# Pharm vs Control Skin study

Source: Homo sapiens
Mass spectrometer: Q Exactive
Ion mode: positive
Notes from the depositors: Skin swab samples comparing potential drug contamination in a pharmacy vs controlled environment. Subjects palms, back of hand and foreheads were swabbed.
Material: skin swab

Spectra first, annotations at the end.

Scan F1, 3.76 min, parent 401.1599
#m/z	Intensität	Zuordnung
383.207	6
330.111	3
249.112	8	C14H17O4+ (C8H8O3 lost)
227.128	17	C12H19O4+ (C10H6O3 lost)
217.087	4
213.112	16	C11H17O4+ (C11H8O3 lost)
189.112	33	C9H17O4+
175.097	31	C8H15O4+
171.102	9	C9H15O3+
157.086	20	C8H13O3+
153.091	3
151.039	6	C8H7O3+
143.107	3
139.112	4
139.076	10	C8H11O2+
135.081	5	C9H11O+
129.091	5	C7H13O2+
125.096	66	C8H13O+
123.080	3
123.044	3
121.065	3
111.081	40	C7H11O+
107.086	15	C8H11+
97.101	63	C7H13+
95.086	5	C7H11+
93.070	6	C7H9+
91.891	3
83.086	100	C6H11+
83.049	3
81.070	8	C6H9+
79.054	9	C6H7+
69.070	14	C5H9+
69.034	6	C4H5O+
67.055	8	C5H7+
55.055	32	C4H7+
55.018	3
Scan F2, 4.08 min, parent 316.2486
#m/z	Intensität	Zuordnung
316.248	52	precursor
284.100	3
257.175	11	C14H25O4+ (C3H9N lost)
253.143	7
197.932	3
157.173	4
155.143	4	C10H19O+ (C7H15NO3 lost)
144.102	3	C7H14NO2+ (C10H20O2 lost)
111.081	6
95.086	4	C7H11+
93.070	5
91.891	5
89.872	4
85.065	3
85.029	100	C4H5O2+
60.081	11	C3H10N+
Scan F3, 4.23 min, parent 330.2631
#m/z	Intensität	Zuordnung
330.264	32	precursor
271.191	10	C15H27O4+ (C3H9N lost)
271.095	7
231.140	10
223.133	15
177.164	25	C13H21+ (C5H15NO4 lost)
164.885	6
150.941	7
112.989	8
109.065	8	C7H9O+
99.044	12	C5H7O2+
95.086	12	C7H11+
93.070	8	C7H9+
85.102	7	C6H13+
85.065	10	C5H9O+
85.029	100	C4H5O2+
81.070	8	C6H9+
67.055	6	C5H7+
65.978	6
60.081	7	C3H10N+
59.890	5
58.023	6
Scan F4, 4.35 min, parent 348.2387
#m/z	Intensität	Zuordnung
313.202	21
297.051	7
290.731	6
201.801	6
189.112	100	C9H17O4+ (C8H17NO2 lost)
171.102	40	C9H15O3+ (C8H19NO3 lost)
149.060	6	C9H9O2+ (C8H25NO4 lost)
143.107	15	C8H15O2+
141.828	5
135.081	8	C9H11O+
131.139	5
125.096	57	C8H13O+
109.065	9	C7H9O+
107.086	8	C8H11+
103.031	5
99.044	6	C5H7O2+
97.101	40	C7H13+
91.893	9
84.073	5
83.086	8	C6H11+
81.070	7	C6H9+
77.063	5
73.962	5
55.055	5	C4H7+
Scan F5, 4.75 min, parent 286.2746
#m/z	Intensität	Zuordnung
268.264	100	C17H34NO+ (H2O lost)
250.253	21	C17H32N+ (2 H2O lost)
238.253	15	C16H32N+ (CH4O2 lost)
95.085	7	C7H11+ (C10H25NO2 lost)
61.070	6

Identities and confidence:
F1 (401.1599): Precursor ion composition C22H25O7+; no structure assigned.
F2 (316.2486): CAR 10:0, C17H33NO4, [M+H]+ (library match).
F3 (330.2631): Level 3: CAR 11:0 | C18H35NO4 | [M+H]+.
F4 (348.2387): Likely formula C17H30O6 ([M+NH4]+, ion C17H34NO6+).
F5 (286.2746): Likely formula C17H35NO2 ([M+H]+, ion C17H36NO2+).
